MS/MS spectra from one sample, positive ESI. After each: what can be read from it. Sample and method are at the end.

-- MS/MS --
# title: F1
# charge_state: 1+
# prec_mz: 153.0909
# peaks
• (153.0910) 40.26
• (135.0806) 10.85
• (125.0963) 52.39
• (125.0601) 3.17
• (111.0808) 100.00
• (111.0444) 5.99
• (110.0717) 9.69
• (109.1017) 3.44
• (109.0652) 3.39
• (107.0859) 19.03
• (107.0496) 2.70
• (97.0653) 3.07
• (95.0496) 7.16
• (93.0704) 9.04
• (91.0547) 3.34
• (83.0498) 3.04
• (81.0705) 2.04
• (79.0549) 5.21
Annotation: Ion formula C9H13O2+; adduct and structure open. Eluted at 21 s.
Peak assignments: 79.0549: C6H7+ (loss of C3H6O2) | 93.0704: C7H9+ (loss of C2H4O2) | 95.0496: C6H7O+ (loss of C3H6O) | 107.0859: C8H11+ (loss of CH2O2) | 111.0444: C6H7O2+ (loss of C3H6) | 111.0808: C7H11O+ (loss of C2H2O) | 125.0963: C8H13O+ (loss of CO) | 153.0910: C9H13O2+ (precursor)

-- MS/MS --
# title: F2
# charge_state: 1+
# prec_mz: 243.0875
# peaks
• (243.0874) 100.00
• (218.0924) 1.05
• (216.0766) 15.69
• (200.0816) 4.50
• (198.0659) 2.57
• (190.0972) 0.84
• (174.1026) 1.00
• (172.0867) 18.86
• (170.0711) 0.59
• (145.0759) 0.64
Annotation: Level 2: lumichrome | C12H10N4O2 | [M+H]+ | Cc1cc2nc3[nH]c(=O)[nH]c(=O)c3nc2cc1C. Class: Organoheterocyclic compounds > Pteridines and derivatives. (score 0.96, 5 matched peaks). Eluted at 24 s.
Peak assignments: 172.0867: C10H10N3+ (loss of C2HNO2) | 198.0659: C11H8N3O+ (loss of CH3NO) | 200.0816: C11H10N3O+ (loss of HNCO) | 216.0766: C11H10N3O2+ (loss of HCN) | 243.0874: C12H11N4O2+ (precursor)

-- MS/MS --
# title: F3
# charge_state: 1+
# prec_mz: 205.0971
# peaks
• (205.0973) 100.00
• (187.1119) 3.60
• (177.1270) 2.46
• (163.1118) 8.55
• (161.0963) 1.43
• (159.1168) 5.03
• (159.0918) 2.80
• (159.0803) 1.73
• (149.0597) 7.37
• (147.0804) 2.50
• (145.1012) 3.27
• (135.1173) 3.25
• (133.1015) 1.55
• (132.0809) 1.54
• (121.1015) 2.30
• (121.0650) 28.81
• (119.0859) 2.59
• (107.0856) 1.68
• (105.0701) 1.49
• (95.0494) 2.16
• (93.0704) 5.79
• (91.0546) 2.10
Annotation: Ion formula C11H13N2O2+; adduct and structure open. Eluted at 25 s.
Peak assignments: 91.0546: C7H7+ | 93.0704: C7H9+ | 95.0494: C6H7O+ | 105.0701: C8H9+ | 107.0856: C8H11+ (loss of C3H2N2O2) | 119.0859: C9H11+ (loss of C2H2N2O2) | 121.0650: C8H9O+ (loss of C3H4N2O) | 132.0809: C9H10N+ (loss of C2H3NO2) | 147.0804: C10H11O+ (loss of CH2N2O) | 149.0597: C9H9O2+ (loss of C2H4N2) | 159.0918: C10H11N2+ (loss of CH2O2) | 205.0973: C11H13N2O2+ (precursor)

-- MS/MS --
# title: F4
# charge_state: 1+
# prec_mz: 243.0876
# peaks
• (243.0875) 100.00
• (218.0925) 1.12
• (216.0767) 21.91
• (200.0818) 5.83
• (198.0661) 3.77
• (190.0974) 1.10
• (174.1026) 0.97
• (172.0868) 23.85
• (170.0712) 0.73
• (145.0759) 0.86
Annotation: C12H10N4O2, seen as [M+H]+. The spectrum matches lumichrome, n1c2cc(C)c(C)cc2nc2[nH]c(=O)[nH]c(=O)c12 (MSI level 2). Compound class: Pteridines and derivatives. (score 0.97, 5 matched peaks). Eluted at 29 s.
Peak assignments: 172.0868: C10H10N3+ (loss of C2HNO2) | 198.0661: C11H8N3O+ (loss of CH3NO) | 200.0818: C11H10N3O+ (loss of HNCO) | 216.0767: C11H10N3O2+ (loss of HCN) | 243.0875: C12H11N4O2+ (precursor)

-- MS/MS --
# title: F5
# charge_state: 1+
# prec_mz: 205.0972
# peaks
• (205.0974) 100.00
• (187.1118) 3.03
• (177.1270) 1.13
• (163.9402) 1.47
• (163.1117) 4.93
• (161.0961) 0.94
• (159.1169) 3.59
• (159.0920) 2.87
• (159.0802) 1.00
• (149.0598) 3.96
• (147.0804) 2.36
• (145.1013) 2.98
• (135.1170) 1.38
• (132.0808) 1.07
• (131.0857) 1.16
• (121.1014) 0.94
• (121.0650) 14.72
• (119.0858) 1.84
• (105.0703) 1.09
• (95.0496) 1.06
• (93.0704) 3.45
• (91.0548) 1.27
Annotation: Ion formula C11H13N2O2+; adduct and structure open. Eluted at 31 s.
Peak assignments: 91.0548: C7H7+ | 93.0704: C7H9+ | 95.0496: C6H7O+ | 105.0703: C8H9+ | 119.0858: C9H11+ (loss of C2H2N2O2) | 121.0650: C8H9O+ (loss of C3H4N2O) | 131.0857: C10H11+ (loss of CH2N2O2) | 132.0808: C9H10N+ (loss of C2H3NO2) | 147.0804: C10H11O+ (loss of CH2N2O) | 149.0598: C9H9O2+ (loss of C2H4N2) | 159.0920: C10H11N2+ (loss of CH2O2) | 205.0974: C11H13N2O2+ (precursor)

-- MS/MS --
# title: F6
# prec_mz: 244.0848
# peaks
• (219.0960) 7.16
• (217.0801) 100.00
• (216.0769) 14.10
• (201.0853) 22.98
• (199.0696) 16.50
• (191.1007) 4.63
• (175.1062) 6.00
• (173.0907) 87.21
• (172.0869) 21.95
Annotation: Not annotated. Eluted at 33 s.

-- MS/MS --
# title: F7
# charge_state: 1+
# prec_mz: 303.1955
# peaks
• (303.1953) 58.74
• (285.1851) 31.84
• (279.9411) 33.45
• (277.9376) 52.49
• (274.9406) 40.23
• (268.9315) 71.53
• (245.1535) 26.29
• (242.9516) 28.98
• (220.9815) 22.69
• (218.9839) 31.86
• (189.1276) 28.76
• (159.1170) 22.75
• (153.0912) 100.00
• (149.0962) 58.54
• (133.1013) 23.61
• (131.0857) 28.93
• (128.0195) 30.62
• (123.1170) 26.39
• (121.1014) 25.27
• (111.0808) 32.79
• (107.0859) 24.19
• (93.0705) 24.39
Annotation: Ion formula C19H27O3+; adduct and structure open. Eluted at 36 s.
Peak assignments: 93.0705: C7H9+ | 107.0859: C8H11+ | 111.0808: C7H11O+ | 123.1170: C9H15+ | 131.0857: C10H11+ | 153.0912: C9H13O2+ | 159.1170: C12H15+ | 189.1276: C13H17O+ | 245.1535: C16H21O2+ (loss of C3H6O) | 285.1851: C19H25O2+ (loss of H2O) | 303.1953: C19H27O3+ (precursor)

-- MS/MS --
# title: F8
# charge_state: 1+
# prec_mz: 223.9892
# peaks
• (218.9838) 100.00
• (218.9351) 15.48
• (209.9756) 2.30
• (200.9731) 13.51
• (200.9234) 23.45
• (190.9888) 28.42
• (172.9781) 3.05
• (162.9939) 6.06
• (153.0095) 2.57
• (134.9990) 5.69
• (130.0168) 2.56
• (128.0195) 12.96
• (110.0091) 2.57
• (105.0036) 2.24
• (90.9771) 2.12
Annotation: Unassigned. Eluted at 37 s.

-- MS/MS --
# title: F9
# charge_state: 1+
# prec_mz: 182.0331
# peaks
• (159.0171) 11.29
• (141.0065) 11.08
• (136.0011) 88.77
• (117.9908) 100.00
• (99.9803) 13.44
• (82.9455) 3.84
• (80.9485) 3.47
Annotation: No confident match or formula. Eluted at 39 s.

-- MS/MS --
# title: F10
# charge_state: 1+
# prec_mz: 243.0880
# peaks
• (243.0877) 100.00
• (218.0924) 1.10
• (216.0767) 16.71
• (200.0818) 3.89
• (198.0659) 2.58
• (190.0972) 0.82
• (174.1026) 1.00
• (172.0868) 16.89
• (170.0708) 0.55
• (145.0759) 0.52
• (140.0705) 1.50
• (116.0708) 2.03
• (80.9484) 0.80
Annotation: C12H10N4O2, seen as [M+H]+. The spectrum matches lumichrome, Cc1cc2nc3[nH]c(=O)[nH]c(=O)c3nc2cc1C (MSI level 2). Class: Organoheterocyclic compounds / Pteridines and derivatives. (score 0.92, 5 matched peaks). Eluted at 42 s.
Peak assignments: 172.0868: C10H10N3+ (loss of C2HNO2) | 198.0659: C11H8N3O+ (loss of CH3NO) | 200.0818: C11H10N3O+ (loss of HNCO) | 216.0767: C11H10N3O2+ (loss of HCN) | 243.0877: C12H11N4O2+ (precursor)

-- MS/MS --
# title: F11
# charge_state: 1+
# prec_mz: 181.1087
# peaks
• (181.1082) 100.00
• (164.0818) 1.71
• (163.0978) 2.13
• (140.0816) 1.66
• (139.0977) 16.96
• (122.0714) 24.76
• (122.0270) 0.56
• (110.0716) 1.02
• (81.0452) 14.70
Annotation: Ion formula C8H13N4O+; adduct and structure open. Class: Diazines. Eluted at 42 s.
Peak assignments: 81.0452: C4H5N2+ | 110.0716: C5H8N3+ (loss of C3H5NO) | 122.0714: C6H8N3+ (loss of C2H5NO) | 139.0977: C6H11N4+ (loss of C2H2O) | 140.0816: C6H10N3O+ (loss of C2H3N) | 163.0978: C8H11N4+ (loss of H2O) | 164.0818: C8H10N3O+ (loss of NH3) | 181.1082: C8H13N4O+ (precursor)

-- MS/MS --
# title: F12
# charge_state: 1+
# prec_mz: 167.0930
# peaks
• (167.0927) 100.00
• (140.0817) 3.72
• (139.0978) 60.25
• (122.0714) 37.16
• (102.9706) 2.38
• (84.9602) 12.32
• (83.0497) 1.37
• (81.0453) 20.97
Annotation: Ion formula C7H11N4O+; adduct and structure open. Eluted at 44 s.
Peak assignments: 81.0453: C4H5N2+ (loss of C3H6N2O) | 122.0714: C6H8N3+ (loss of CH3NO) | 139.0978: C6H11N4+ (loss of CO) | 140.0817: C6H10N3O+ (loss of HCN) | 167.0927: C7H11N4O+ (precursor)

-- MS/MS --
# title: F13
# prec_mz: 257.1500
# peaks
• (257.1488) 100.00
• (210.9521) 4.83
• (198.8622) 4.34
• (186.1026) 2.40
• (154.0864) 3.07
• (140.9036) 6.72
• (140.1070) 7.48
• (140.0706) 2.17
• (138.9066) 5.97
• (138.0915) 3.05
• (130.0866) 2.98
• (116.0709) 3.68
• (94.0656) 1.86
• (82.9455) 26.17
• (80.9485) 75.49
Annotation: Not annotated. Eluted at 44 s.

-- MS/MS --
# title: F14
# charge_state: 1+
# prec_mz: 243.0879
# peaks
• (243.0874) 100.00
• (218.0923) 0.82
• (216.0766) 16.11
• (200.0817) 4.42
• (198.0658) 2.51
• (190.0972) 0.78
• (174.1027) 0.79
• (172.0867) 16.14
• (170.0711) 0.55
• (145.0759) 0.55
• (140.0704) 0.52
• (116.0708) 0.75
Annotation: C12H10N4O2, seen as [M+H]+. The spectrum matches lumichrome, Cc1cc2nc3[nH]c(=O)[nH]c(=O)c3nc2cc1C (MSI level 2). Belongs to Organoheterocyclic compounds / Pteridines and derivatives. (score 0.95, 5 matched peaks). Eluted at 48 s.
Peak assignments: 172.0867: C10H10N3+ (loss of C2HNO2) | 198.0658: C11H8N3O+ (loss of CH3NO) | 200.0817: C11H10N3O+ (loss of HNCO) | 216.0766: C11H10N3O2+ (loss of HCN) | 243.0874: C12H11N4O2+ (precursor)

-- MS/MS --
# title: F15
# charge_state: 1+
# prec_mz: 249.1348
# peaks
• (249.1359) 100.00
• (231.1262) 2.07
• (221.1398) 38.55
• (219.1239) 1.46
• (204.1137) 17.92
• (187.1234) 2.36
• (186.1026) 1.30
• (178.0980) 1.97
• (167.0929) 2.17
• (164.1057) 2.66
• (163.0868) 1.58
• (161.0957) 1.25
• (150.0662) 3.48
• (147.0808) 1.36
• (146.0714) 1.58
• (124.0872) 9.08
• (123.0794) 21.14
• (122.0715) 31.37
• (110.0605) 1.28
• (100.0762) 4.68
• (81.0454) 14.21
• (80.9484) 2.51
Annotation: Likely formula C12H16N4O2 ([M+H]+, ion C12H17N4O2+). Class: Diazines. Eluted at 48 s.
Ranked candidates for C12H16N4O2 [M+H]+: 13% CC(=CC=CO)N(C=O)Cc1cnc(C)nc1N (in silico) | 87% other
Peak assignments: 81.0454: C4H5N2+ | 100.0762: C5H10NO+ | 122.0715: C6H8N3+ | 124.0872: C6H10N3+ | 146.0714: C8H8N3+ | 150.0662: C7H8N3O+ (loss of C5H9NO) | 163.0868: C9H11N2O+ (loss of C3H6N2O) | 167.0929: C7H11N4O+ (loss of C5H6O) | 178.0980: C9H12N3O+ (loss of C3H5NO) | 204.1137: C11H14N3O+ (loss of CH3NO) | 249.1359: C12H17N4O2+ (precursor)

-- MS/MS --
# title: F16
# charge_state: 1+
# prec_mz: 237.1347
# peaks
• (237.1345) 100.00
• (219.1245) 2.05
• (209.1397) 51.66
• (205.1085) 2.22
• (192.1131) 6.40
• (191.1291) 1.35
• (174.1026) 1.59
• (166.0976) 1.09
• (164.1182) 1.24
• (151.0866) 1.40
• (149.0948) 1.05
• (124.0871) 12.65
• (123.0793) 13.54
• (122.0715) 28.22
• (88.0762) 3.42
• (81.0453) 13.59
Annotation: Ion formula C11H17N4O2+; adduct and structure open. Class: Diazines. Eluted at 49 s.
Peak assignments: 81.0453: C4H5N2+ | 88.0762: C4H10NO+ | 122.0715: C6H8N3+ | 124.0871: C6H10N3+ | 192.1131: C10H14N3O+ (loss of CH3NO) | 205.1085: C10H13N4O+ (loss of CH4O) | 209.1397: C10H17N4O+ (loss of CO) | 237.1345: C11H17N4O2+ (precursor)

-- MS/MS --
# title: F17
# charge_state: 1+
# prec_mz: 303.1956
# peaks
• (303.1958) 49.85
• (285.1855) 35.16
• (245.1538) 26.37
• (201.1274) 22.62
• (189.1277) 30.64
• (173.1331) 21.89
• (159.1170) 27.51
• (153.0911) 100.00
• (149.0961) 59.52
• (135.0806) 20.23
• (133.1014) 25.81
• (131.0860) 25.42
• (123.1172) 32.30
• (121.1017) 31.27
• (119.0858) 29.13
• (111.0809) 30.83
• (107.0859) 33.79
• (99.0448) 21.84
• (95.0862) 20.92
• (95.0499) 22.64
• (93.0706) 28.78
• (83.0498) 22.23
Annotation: Ion formula C19H27O3+; adduct and structure open. Eluted at 53 s.
Peak assignments: 83.0498: C5H7O+ | 93.0706: C7H9+ | 95.0499: C6H7O+ | 95.0862: C7H11+ | 99.0448: C5H7O2+ | 107.0859: C8H11+ | 111.0809: C7H11O+ | 119.0858: C9H11+ | 123.1172: C9H15+ | 131.0860: C10H11+ | 153.0911: C9H13O2+ | 159.1170: C12H15+ | 173.1331: C13H17+ | 189.1277: C13H17O+ | 201.1274: C14H17O+ | 245.1538: C16H21O2+ (loss of C3H6O) | 285.1855: C19H25O2+ (loss of H2O) | 303.1958: C19H27O3+ (precursor)

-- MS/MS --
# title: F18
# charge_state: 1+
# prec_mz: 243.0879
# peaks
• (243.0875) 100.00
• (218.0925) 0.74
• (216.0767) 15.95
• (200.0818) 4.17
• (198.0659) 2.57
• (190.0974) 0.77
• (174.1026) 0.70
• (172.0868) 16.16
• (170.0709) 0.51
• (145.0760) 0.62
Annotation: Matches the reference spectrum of lumichrome. Formula C12H10N4O2, ion [M+H]+, structure Cc1cc2nc3[nH]c(=O)[nH]c(=O)c3nc2cc1C. Compound class: Organoheterocyclic compounds > Pteridines and derivatives. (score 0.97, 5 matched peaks). Eluted at 54 s.
Peak assignments: 172.0868: C10H10N3+ (loss of C2HNO2) | 198.0659: C11H8N3O+ (loss of CH3NO) | 200.0818: C11H10N3O+ (loss of HNCO) | 216.0767: C11H10N3O2+ (loss of HCN) | 243.0875: C12H11N4O2+ (precursor)

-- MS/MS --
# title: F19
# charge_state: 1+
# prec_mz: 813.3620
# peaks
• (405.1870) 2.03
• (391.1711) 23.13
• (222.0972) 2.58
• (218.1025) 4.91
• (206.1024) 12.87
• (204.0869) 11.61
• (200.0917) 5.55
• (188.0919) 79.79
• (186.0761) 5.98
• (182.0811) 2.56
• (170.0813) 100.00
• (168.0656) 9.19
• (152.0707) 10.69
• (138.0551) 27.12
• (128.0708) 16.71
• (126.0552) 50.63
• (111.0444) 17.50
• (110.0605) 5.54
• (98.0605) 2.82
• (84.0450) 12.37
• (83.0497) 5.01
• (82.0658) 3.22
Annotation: Ion formula C33H57N4O19+; adduct and structure open. Eluted at 59 s.
Peak assignments: 83.0497: C5H7O+ | 84.0450: C4H6NO+ | 110.0605: C6H8NO+ | 111.0444: C6H7O2+ | 126.0552: C6H8NO2+ | 128.0708: C6H10NO2+ | 138.0551: C7H8NO2+ | 152.0707: C8H10NO2+ | 168.0656: C8H10NO3+ | 170.0813: C8H12NO3+ | 186.0761: C8H12NO4+ | 188.0919: C8H14NO4+ | 200.0917: C9H14NO4+ | 204.0869: C8H14NO5+ | 206.1024: C8H16NO5+ | 218.1025: C9H16NO5+ | 391.1711: C16H27N2O9+

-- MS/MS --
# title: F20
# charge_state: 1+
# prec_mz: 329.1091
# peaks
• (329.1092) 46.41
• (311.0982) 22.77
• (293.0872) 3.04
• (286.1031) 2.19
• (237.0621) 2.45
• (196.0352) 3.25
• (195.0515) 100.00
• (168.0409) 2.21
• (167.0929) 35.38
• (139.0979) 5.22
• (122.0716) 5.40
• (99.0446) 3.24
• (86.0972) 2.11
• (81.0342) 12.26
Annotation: Likely formula C12H16N4O7 ([M+H]+, ion C12H17N4O7+). Class: Pteridines and derivatives. Eluted at 59 s.
Ranked candidates for C12H16N4O7 [M+H]+: 46% Cc1nc2c(=O)[nH]c(=O)[nH]c2n(CC(O)C(O)C(O)CO)c1=O | 54% other
Peak assignments: 81.0342: C5H5O+ | 122.0716: C6H8N3+ | 139.0979: C6H11N4+ | 167.0929: C7H11N4O+ | 195.0515: C7H7N4O3+ | 311.0982: C12H15N4O6+ (loss of H2O) | 329.1092: C12H17N4O7+ (precursor)

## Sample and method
Organism listed for the study: Bacillariophyta
Mass spectrometer: Q Exactive
Preparation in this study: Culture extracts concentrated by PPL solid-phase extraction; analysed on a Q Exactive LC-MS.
Sample: extract: PPL solid-phase extraction
Dataset: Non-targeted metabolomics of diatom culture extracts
